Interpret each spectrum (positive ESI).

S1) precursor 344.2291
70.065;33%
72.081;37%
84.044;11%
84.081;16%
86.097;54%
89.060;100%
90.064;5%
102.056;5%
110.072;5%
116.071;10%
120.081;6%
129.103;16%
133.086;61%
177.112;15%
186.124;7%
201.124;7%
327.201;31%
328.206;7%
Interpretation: Ion formula C14H34NO8+; adduct and structure open. Confidence 1.00. Eluted at 1.8 min.
Peak assignments: 89.060 C4H9O2+ | 133.086 C6H13O3+ | 177.112 C8H17O4+ (loss of C6H17NO4) | 327.201 C14H31O8+ (loss of NH3)

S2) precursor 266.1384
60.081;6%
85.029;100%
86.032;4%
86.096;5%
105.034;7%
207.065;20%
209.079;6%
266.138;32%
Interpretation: [M]+ of Benzoyl-carnitine (C14H20NO4); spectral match. C[N+](C)(C)CC(CC(=O)O)OC(=O)c1ccccc1. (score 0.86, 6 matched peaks). Eluted at 1.9 min.
Peak assignments: 60.081 C3H10N+ protonated trimethylamine | 85.029 C4H5O2+ acylcarnitine marker | 105.034 C7H5O+ benzoyl | 207.065 C11H11O4+ (*CC(CC(=O)O)OC(=O)c1ccccc1) | 266.138 C14H20NO4+ (precursor)

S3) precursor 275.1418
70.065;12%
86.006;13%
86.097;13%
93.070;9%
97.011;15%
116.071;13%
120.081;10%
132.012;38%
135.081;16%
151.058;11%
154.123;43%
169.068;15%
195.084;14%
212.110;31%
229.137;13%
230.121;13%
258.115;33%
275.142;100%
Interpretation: C12H23N2O3S+; most likely C12H22N2O3S as [M+H]+. No structure assigned. Confidence 0.71. Eluted at 1.9 min.
Peak assignments: 70.065 C4H8N+ | 86.006 C3H4NS+ (loss of C9H19NO3) | 86.097 C5H12N+ (loss of C7H11NO3S) | 93.070 C7H9+ (loss of C5H14N2O3S) | 97.011 C5H5S+ (loss of C7H18N2O3) | 116.071 C5H10NO2+ (loss of C7H13NOS) | 120.081 C8H10N+ (loss of C4H13NO3S) | 132.012 C4H6NO2S+ (loss of C8H17NO) | 135.081 C9H11O+ (loss of C3H12N2O2S) | 151.058 C9H11S+ (loss of C3H12N2O3) | 154.123 C9H16NO+ (loss of C3H7NO2S) | 169.068 C9H13OS+ (loss of C3H10N2O2) | 195.084 C11H15OS+ (loss of CH8N2O2) | 212.110 C11H18NOS+ (loss of CH5NO2) | 229.137 C11H21N2OS+ (loss of CH2O2) | 230.121 C11H20NO2S+ (loss of CH3NO) | 258.115 C12H20NO3S+ (loss of NH3) | 275.142 C12H23N2O3S+ (precursor)

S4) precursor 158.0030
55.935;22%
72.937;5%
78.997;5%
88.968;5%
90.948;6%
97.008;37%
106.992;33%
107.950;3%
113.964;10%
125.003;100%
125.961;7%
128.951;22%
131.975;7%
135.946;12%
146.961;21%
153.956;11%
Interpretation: Unknown. Eluted at 1.9 min.

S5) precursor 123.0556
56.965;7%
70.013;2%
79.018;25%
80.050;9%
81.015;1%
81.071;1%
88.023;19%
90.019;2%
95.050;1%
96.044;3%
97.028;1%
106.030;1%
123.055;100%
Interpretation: C6H7N2O+; most likely C6H6N2O as [M+H]+. No structure assigned. Confidence 0.97. Eluted at 1.9 min.
Peak assignments: 79.018 C5H3O+ (loss of CH4N2) | 80.050 C5H6N+ (loss of HNCO) | 96.044 C5H6NO+ (loss of HCN) | 106.030 C6H4NO+ (loss of NH3) | 123.055 C6H7N2O+ (precursor)
Candidates for C6H6N2O [M+H]+, with the chance of each: Nicotinamide, NC(=O)c1cccnc1, p=42% | other, p=58%

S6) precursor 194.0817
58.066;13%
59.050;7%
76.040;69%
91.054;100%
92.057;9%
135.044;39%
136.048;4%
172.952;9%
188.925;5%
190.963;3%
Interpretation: Best structure, with high confidence: Phenylacetylglycine, O=C(O)CNC(=O)Cc1ccccc1 (C10H11NO3, [M+H]+). Class: Carboxylic acids and derivatives. Confidence 0.92. Eluted at 2.0 min.
Peak assignments: 58.066 C3H8N+ (loss of C7H4O3) | 59.050 C3H7O+ (loss of C7H5NO2) | 76.040 C2H6NO2+ (loss of C8H6O) | 91.054 C7H7+ benzyl/tropylium | 135.044 C8H7O2+ (loss of C2H5NO)
Candidates for C10H11NO3 [M+H]+, with the chance of each: Phenylacetylglycine, O=C(O)CNC(=O)Cc1ccccc1, p=92% | other, p=8%

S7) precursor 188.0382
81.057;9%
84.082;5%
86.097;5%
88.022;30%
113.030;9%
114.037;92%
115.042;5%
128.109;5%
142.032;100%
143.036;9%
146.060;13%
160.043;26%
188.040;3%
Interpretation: C7H10NO3S+; most likely C7H9NO3S as [M+H]+. No structure assigned. Confidence 0.95. Eluted at 2.0 min.
Peak assignments: 84.082 C5H10N+ (loss of C2O3S) | 88.022 C3H6NS+ (loss of C4H4O3) | 114.037 C5H8NS+ (loss of C2H2O3) | 142.032 C6H8NOS+ (loss of CH2O2) | 160.043 C6H10NO2S+ (loss of CO) | 188.040 C7H10NO3S+ (precursor)

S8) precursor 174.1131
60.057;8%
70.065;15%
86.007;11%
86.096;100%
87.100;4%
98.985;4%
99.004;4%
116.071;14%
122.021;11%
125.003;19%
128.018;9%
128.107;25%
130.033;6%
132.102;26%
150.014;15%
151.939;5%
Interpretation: C8H16NO3+; most likely C8H15NO3 as [M+H]+. No structure assigned. Confidence 0.94. Eluted at 2.0 min.
Peak assignments: 70.065 C4H8N+ (loss of C4H8O3) | 86.096 C5H12N+ (loss of C3H4O3) | 116.071 C5H10NO2+ (loss of C3H6O) | 128.107 C7H14NO+ (loss of CH2O2) | 132.102 C6H14NO2+ (loss of C2H2O)
Candidates for C8H15NO3 [M+H]+, with the chance of each: N-acetyl-l-leucine, CC(=O)NC(CC(C)C)C(=O)O, p=23% | N-Acetyl-allo-isoleucine, CCC(C)C(NC(C)=O)C(=O)O, p=12% | N-acetyl-d-norleucine, CCCCC(NC(C)=O)C(=O)O, p=10% | other, p=55%

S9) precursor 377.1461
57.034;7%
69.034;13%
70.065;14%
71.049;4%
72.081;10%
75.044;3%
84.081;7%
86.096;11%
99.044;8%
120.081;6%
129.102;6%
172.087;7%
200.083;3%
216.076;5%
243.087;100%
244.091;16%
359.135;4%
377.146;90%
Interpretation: Formula C17H20N4O6, ion [M+H]+. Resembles Riboflavin (Cc1cc2nc3c(=O)[nH]c(=O)nc-3n(CC(O)C(O)C(O)CO)c2cc1C) but not peak for peak; possibly an isomer. Belongs to Pteridines and derivatives. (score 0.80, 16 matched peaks). Eluted at 2.1 min.
Peak assignments: 57.034 C3H5O+ | 69.034 C4H5O+ | 71.049 C4H7O+ | 75.044 C3H7O2+ | 99.044 C5H7O2+ | 172.087 C10H10N3+ | 200.083 C11H10N3O+ (loss of C6H11NO5) | 216.076 C11H10N3O2+ (loss of C6H11NO4) | 359.135 C17H19N4O5+ (loss of H2O) | 377.146 C17H21N4O6+ (precursor)

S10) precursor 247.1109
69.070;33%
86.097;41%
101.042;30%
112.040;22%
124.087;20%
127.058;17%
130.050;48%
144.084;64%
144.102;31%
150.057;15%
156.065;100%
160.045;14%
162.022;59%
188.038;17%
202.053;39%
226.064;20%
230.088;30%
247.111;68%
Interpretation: Best ion formula, uncertain: C10H19N2O3S+. Confidence 0.56. Eluted at 2.1 min.
Peak assignments: 69.070 C5H9+ (loss of C5H10N2O3S) | 86.097 C5H12N+ (loss of C5H7NO3S) | 101.042 C5H9S+ (loss of C5H10N2O3) | 112.040 C5H6NO2+ (loss of C5H13NOS) | 127.058 C7H11S+ (loss of C3H8N2O3) | 130.050 C5H8NO3+ (loss of C5H11NS) | 144.084 C7H14NS+ (loss of C3H5NO3) | 144.102 C7H14NO2+ (loss of C3H5NOS) | 156.065 C7H10NO3+ (loss of C3H9NS) | 162.022 C5H8NO3S+ (loss of C5H11N) | 188.038 C7H10NO3S+ (loss of C3H9N) | 202.053 C8H12NO3S+ (loss of C2H7N) | 247.111 C10H19N2O3S+ (precursor)
Candidates for C10H18N2O3S [M+H]+, with the chance of each: CC(C)CC1NC(C(=O)NCC(=O)O)CS1, p=17% | other, p=83%

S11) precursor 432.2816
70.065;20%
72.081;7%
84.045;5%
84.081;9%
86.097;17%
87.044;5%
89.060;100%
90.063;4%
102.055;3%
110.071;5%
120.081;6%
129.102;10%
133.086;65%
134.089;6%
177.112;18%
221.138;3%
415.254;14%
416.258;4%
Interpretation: Ion formula C18H42NO10+; adduct and structure open. Confidence 1.00. Eluted at 2.2 min.
Peak assignments: 87.044 C4H7O2+ | 89.060 C4H9O2+ | 133.086 C6H13O3+ | 177.112 C8H17O4+ | 415.254 C18H39O10+ (loss of NH3)

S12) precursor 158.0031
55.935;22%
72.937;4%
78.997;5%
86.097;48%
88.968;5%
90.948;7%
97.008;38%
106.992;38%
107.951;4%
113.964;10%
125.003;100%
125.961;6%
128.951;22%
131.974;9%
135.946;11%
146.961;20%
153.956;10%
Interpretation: No confident match or formula. Eluted at 2.3 min.

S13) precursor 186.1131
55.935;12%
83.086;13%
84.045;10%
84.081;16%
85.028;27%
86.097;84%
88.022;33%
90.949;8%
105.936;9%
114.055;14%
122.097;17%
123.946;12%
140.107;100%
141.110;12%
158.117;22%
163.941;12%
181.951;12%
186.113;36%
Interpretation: Ion formula C9H16NO3+; adduct and structure open. Confidence 0.98. Eluted at 2.3 min.
Peak assignments: 83.086 C6H11+ (loss of C3H5NO3) | 84.045 C4H6NO+ (loss of C5H10O2) | 84.081 C5H10N+ (loss of C4H6O3) | 85.028 C4H5O2+ (loss of C5H11NO) | 86.097 C5H12N+ (loss of C4H4O3) | 114.055 C5H8NO2+ (loss of C4H8O) | 122.097 C8H12N+ (loss of CH2O2 + H2O) | 140.107 C8H14NO+ (loss of CH2O2) | 158.117 C8H16NO2+ (loss of CO) | 186.113 C9H16NO3+ (precursor)

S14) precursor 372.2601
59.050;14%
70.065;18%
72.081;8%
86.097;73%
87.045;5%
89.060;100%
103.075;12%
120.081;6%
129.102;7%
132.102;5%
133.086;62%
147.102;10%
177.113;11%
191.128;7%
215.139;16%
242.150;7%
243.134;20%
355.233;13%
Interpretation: Ion formula C16H38NO8+; adduct and structure open. Class: Organooxygen compounds. Confidence 0.93. Eluted at 2.3 min.
Peak assignments: 59.050 C3H7O+ | 87.045 C4H7O2+ | 89.060 C4H9O2+ | 103.075 C5H11O2+ | 133.086 C6H13O3+ | 147.102 C7H15O3+ | 177.113 C8H17O4+ (loss of C8H21NO4) | 191.128 C9H19O4+ (loss of C7H19NO4) | 355.233 C16H35O8+ (loss of NH3)

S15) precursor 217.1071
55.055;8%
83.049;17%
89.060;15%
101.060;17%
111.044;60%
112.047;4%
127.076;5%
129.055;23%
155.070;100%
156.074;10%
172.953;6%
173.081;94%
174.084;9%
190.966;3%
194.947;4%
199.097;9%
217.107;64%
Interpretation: Ion formula C10H17O5+; adduct and structure open. Confidence 0.99. Eluted at 2.4 min.
Peak assignments: 55.055 C4H7+ (loss of C6H10O5) | 83.049 C5H7O+ (loss of C5H10O4) | 89.060 C4H9O2+ (loss of C6H8O3) | 101.060 C5H9O2+ (loss of C5H8O3) | 111.044 C6H7O2+ (loss of C4H10O3) | 127.076 C7H11O2+ (loss of C3H6O3) | 129.055 C6H9O3+ (loss of C4H8O2) | 155.070 C8H11O3+ (loss of C2H6O2) | 173.081 C8H13O4+ (loss of C2H4O) | 199.097 C10H15O4+ (loss of H2O) | 217.107 C10H17O5+ (precursor)

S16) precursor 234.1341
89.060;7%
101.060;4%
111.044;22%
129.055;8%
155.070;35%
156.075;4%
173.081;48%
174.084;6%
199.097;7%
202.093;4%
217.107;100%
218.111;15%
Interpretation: Ion formula C10H20NO5+; adduct and structure open. Confidence 1.00. Eluted at 2.4 min.
Peak assignments: 89.060 C4H9O2+ (loss of C6H11NO3) | 101.060 C5H9O2+ (loss of C5H11NO3) | 111.044 C6H7O2+ (loss of C4H13NO3) | 129.055 C6H9O3+ (loss of C4H11NO2) | 155.070 C8H11O3+ (loss of C2H9NO2) | 173.081 C8H13O4+ (loss of C2H7NO) | 199.097 C10H15O4+ (loss of H2O + NH3) | 217.107 C10H17O5+ (loss of NH3)

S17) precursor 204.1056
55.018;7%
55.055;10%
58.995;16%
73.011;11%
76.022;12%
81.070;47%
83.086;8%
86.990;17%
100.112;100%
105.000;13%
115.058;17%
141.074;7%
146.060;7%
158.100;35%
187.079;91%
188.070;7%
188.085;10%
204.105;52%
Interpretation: C9H18NO2S+; most likely C9H17NO2S as [M+H]+. No structure assigned. Class: Carboxylic acids and derivatives. Confidence 0.99. Eluted at 2.5 min.
Peak assignments: 55.018 C3H3O+ (loss of C6H15NOS) | 55.055 C4H7+ (loss of C5H11NO2S) | 58.995 C2H3S+ (loss of C7H15NO2) | 73.011 C3H5S+ (loss of C6H13NO2) | 76.022 C2H6NS+ (loss of C7H12O2) | 81.070 C6H9+ (loss of C3H9NO2S) | 83.086 C6H11+ (loss of C3H7NO2S) | 86.990 C3H3OS+ (loss of C6H15NO) | 100.112 C6H14N+ (loss of C3H4O2S) | 105.000 C3H5O2S+ (loss of C6H13N) | 115.058 C6H11S+ (loss of C3H7NO2) | 141.074 C8H13S+ (loss of CH5NO2) | 158.100 C8H16NS+ (loss of CH2O2) | 187.079 C9H15O2S+ (loss of NH3) | 204.105 C9H18NO2S+ (precursor)
Candidates for C9H17NO2S [M+H]+, with the chance of each: 2-pentyl-1,3-thiazolidine-4-carboxylic acid, CCCCCC1NC(C(=O)O)CS1, p=27% | 2-pentan-2-yl-1,3-thiazolidine-4-carboxylic acid, CCCC(C)C1NC(C(=O)O)CS1, p=12% | CC(C)CCC1NC(C(=O)O)CS1 (in silico), p=4% | CCC(C)CC1NC(C(=O)O)CS1 (in silico), p=3% | other, p=54%

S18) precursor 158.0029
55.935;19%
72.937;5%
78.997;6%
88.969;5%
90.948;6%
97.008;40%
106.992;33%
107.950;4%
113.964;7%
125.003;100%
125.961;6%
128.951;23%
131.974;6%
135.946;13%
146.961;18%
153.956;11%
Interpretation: Unassigned. Eluted at 2.5 min.

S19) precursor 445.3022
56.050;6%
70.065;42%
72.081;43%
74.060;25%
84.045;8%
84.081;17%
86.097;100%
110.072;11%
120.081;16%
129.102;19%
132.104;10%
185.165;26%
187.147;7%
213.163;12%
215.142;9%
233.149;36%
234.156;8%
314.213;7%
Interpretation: C21H41N4O6+; most likely C21H40N4O6 as [M+H]+. No structure assigned. Confidence 0.97. Eluted at 2.5 min.
Peak assignments: 56.050 C3H6N+ | 70.065 C4H8N+ | 72.081 C4H10N+ | 74.060 C3H8NO+ | 84.045 C4H6NO+ | 84.081 C5H10N+ | 86.097 C5H12N+ | 110.072 C5H8N3+ | 120.081 C8H10N+ | 129.102 C6H13N2O+ | 185.165 C10H21N2O+ | 187.147 C14H19+ | 213.163 C16H21+ | 215.142 C15H19O+ | 233.149 C10H21N2O4+ | 314.213 C20H28NO2+ (loss of CH13N3O4)

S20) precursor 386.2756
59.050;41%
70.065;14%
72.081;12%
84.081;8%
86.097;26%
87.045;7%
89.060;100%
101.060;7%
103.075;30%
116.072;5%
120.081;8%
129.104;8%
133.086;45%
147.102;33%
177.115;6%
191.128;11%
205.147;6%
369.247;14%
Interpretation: Ion formula C17H40NO8+; adduct and structure open. Class: Organooxygen compounds. Confidence 1.00. Eluted at 2.6 min.
Peak assignments: 59.050 C3H7O+ | 87.045 C4H7O2+ | 89.060 C4H9O2+ | 101.060 C5H9O2+ | 103.075 C5H11O2+ | 133.086 C6H13O3+ | 147.102 C7H15O3+ | 191.128 C9H19O4+ (loss of C8H21NO4) | 369.247 C17H37O8+ (loss of NH3)

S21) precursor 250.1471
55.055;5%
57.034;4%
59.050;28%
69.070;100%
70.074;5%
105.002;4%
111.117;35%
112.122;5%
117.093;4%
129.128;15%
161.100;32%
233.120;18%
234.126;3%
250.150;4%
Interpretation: Ion formula C11H24NO3S+; adduct and structure open. Class: Carboxylic acids and derivatives. Confidence 1.00. Eluted at 2.6 min.
Peak assignments: 55.055 C4H7+ (loss of C7H17NO3S) | 59.050 C3H7O+ (loss of C8H17NO2S) | 69.070 C5H9+ (loss of C6H15NO3S) | 111.117 C8H15+ (loss of C3H9NO3S) | 129.128 C8H17O+ (loss of C3H7NO2S) | 161.100 C8H17OS+ (loss of C3H7NO2) | 233.120 C11H21O3S+ (loss of NH3) | 250.150 C11H24NO3S+ (precursor)

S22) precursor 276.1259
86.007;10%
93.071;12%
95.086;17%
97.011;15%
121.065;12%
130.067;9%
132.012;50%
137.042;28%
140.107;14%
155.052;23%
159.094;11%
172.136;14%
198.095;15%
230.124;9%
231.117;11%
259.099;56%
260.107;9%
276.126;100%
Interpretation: C12H22NO4S+; most likely C12H21NO4S as [M+H]+. No structure assigned. Class: Carboxylic acids and derivatives. Confidence 0.96. Eluted at 2.6 min.
Peak assignments: 86.007 C3H4NS+ (loss of C9H18O4) | 93.071 C7H9+ (loss of C5H13NO4S) | 95.086 C7H11+ (loss of C5H11NO4S) | 97.011 C5H5S+ (loss of C7H17NO4) | 121.065 C8H9O+ (loss of C4H13NO3S) | 132.012 C4H6NO2S+ (loss of C8H16O2) | 137.042 C8H9S+ (loss of C4H13NO4) | 140.107 C8H14NO+ (loss of C4H8O3S) | 155.052 C8H11OS+ (loss of C4H11NO3) | 198.095 C10H16NOS+ (loss of C2H6O3) | 259.099 C12H19O4S+ (loss of NH3) | 276.126 C12H22NO4S+ (precursor)
Candidates for C12H21NO4S [M+H]+, with the chance of each: COC(=O)CCCCCCC1NC(C(=O)O)CS1 (in silico), p=16% | other, p=84%

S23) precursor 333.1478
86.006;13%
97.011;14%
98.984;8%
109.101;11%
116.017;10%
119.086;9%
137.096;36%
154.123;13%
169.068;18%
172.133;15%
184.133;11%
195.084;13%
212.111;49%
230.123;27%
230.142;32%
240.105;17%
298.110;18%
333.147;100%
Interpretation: C14H25N2O5S+; most likely C14H24N2O5S as [M+H]+. No structure assigned. Class: Carboxylic acids and derivatives. Confidence 0.91. Eluted at 2.6 min.
Peak assignments: 86.006 C3H4NS+ | 97.011 C5H5S+ | 109.101 C8H13+ | 116.017 C4H6NOS+ | 119.086 C9H11+ | 137.096 C9H13O+ (loss of C5H12N2O4S) | 154.123 C9H16NO+ (loss of C5H9NO4S) | 169.068 C9H13OS+ (loss of C5H12N2O4) | 172.133 C9H18NO2+ (loss of C5H7NO3S) | 184.133 C10H18NO2+ (loss of C4H7NO3S) | 195.084 C11H15OS+ (loss of C3H10N2O4) | 212.111 C11H18NOS+ (loss of C3H7NO4) | 240.105 C12H18NO2S+ (loss of C2H7NO3) | 298.110 C14H20NO4S+ (loss of H2O + NH3) | 333.147 C14H25N2O5S+ (precursor)
Candidates for C14H24N2O5S [M+H]+, with the chance of each: O=C(O)CCCCCCCC1NC(C(=O)NCC(=O)O)CS1 (in silico), p=17% | other, p=83%

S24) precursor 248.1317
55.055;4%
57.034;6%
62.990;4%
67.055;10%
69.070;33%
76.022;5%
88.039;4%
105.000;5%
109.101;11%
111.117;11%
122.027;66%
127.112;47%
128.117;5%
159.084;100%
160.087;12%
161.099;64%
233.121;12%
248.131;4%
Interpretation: C11H22NO3S+; most likely C11H21NO3S as [M+H]+. No structure assigned. Class: Carboxylic acids and derivatives. Confidence 0.94. Eluted at 2.6 min.
Peak assignments: 57.034 C3H5O+ (loss of C8H17NO2S) | 62.990 CH3OS+ (loss of C10H19NO2) | 67.055 C5H7+ (loss of C6H15NO3S) | 69.070 C5H9+ (loss of C6H13NO3S) | 76.022 C2H6NS+ (loss of C9H16O3) | 88.039 C3H6NO2+ (loss of C8H16OS) | 105.000 C3H5O2S+ (loss of C8H17NO) | 109.101 C8H13+ (loss of C3H9NO3S) | 111.117 C8H15+ (loss of C3H7NO3S) | 122.027 C3H8NO2S+ (loss of C8H14O) | 127.112 C8H15O+ (loss of C3H7NO2S) | 159.084 C8H15OS+ (loss of C3H7NO2) | 161.099 C8H17OS+ (loss of C3H5NO2) | 248.131 C11H22NO3S+ (precursor)
Candidates for C11H21NO3S [M+H]+, with the chance of each: CCCCCC(=O)CCSCC(N)C(=O)O (in silico), p=16% | other, p=84%

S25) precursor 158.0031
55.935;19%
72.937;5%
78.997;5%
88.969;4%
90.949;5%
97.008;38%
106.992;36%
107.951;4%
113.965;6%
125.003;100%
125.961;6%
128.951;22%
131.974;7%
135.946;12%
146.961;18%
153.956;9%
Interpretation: No annotation. Eluted at 2.7 min.

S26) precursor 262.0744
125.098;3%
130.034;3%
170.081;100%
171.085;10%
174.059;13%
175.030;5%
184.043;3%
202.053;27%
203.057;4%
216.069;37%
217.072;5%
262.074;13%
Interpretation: Ion formula C10H16NO5S+; adduct and structure open. Class: Carboxylic acids and derivatives. Confidence 0.97. Eluted at 2.7 min.
Peak assignments: 170.081 C8H12NO3+ (loss of C2H4O2S) | 174.059 C7H12NO2S+ (loss of C3H4O3) | 202.053 C8H12NO3S+ (loss of C2H4O2) | 216.069 C9H14NO3S+ (loss of CH2O2) | 262.074 C10H16NO5S+ (precursor)
Candidates for C10H17NO6S [M+H-H2O]+, with the chance of each: O=C(O)CCCC(NC(CCS)C(=O)O)C(=O)O, p=6% | CSCCC(NC(CCC(=O)O)C(=O)O)C(=O)O, p=4% | other, p=90%

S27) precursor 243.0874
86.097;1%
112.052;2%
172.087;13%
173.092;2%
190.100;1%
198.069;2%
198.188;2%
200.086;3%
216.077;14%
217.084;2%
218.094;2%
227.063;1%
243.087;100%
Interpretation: [M+H]+, C12H10N4O2, Cc1cc2nc3[nH]c(=O)[nH]c(=O)c3nc2cc1C, lumichrome [level 2]. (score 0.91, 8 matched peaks). Eluted at 2.8 min.
Peak assignments: 172.087 C10H10N3+ (loss of C2HNO2) | 216.077 C11H10N3O2+ (loss of HCN) | 243.087 C12H11N4O2+ (precursor)

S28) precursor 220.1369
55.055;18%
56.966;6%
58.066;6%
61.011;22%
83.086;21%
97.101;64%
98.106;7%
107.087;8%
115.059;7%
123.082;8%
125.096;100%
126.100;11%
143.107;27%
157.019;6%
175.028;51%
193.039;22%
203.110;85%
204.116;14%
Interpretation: Ion formula C10H22NO2S+; adduct and structure open. Confidence 0.96. Eluted at 2.8 min.
Peak assignments: 55.055 C4H7+ (loss of C6H15NO2S) | 58.066 C3H8N+ (loss of C7H14O2S) | 61.011 C2H5S+ (loss of C8H17NO2) | 83.086 C6H11+ (loss of C4H11NO2S) | 97.101 C7H13+ (loss of C3H9NO2S) | 107.087 C8H11+ (loss of C2H11NO2S) | 125.096 C8H13O+ (loss of C2H9NOS) | 143.107 C8H15O2+ (loss of C2H7NS) | 203.110 C10H19O2S+ (loss of NH3)

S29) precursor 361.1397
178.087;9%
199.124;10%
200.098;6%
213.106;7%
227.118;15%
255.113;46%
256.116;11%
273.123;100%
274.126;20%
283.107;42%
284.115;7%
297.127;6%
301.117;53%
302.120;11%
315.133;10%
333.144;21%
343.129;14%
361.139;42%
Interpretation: C18H21N2O6+; most likely C18H20N2O6 as [M+H]+. No structure assigned. Confidence 0.97. Eluted at 2.9 min.
Peak assignments: 178.087 C10H12NO2+ (loss of C8H9NO4) | 199.124 C13H15N2+ (loss of C5H6O6) | 227.118 C14H15N2O+ (loss of C4H6O5) | 255.113 C15H15N2O2+ (loss of C3H6O4) | 273.123 C15H17N2O3+ (loss of C3H4O3) | 283.107 C16H15N2O3+ (loss of C2H6O3) | 284.115 C13H18NO6+ (loss of C5H3N) | 301.117 C16H17N2O4+ (loss of C2H4O2) | 315.133 C17H19N2O4+ (loss of CH2O2) | 333.144 C17H21N2O5+ (loss of CO) | 343.129 C18H19N2O5+ (loss of H2O) | 361.139 C18H21N2O6+ (precursor)
Candidates for C18H20N2O6 [M+H]+, with the chance of each: CC1=C(CCC(=O)O)C(=Cc2[nH]c(C=O)c(C)c2CCC(=O)O)NC1=O (in silico), p=9% | Cc1c(-c2[nH]c(C=O)c(CCC(=O)O)c2C)[nH]c(C=O)c1CCC(=O)O (in silico), p=3% | Cc1c(C=O)[nH]c(-c2[nH]c(C=O)c(C)c2CCC(=O)O)c1CCC(=O)O (in silico), p=3% | other, p=85%

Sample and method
Organism or sample type: Mus musculus
MS platform: Q-Exactive
Preparation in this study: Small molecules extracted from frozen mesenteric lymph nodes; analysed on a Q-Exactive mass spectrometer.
Latitude and longitude as deposited: 32.84 N, 117.26 W
Time: 8 weeks
Genotype: LDLR knockout
Treatment: room air control
Medium: high-fat diet
Material: mesenteric lymph node
Title: Mouse Mesenteric Lymph Node Metabolites
Accession: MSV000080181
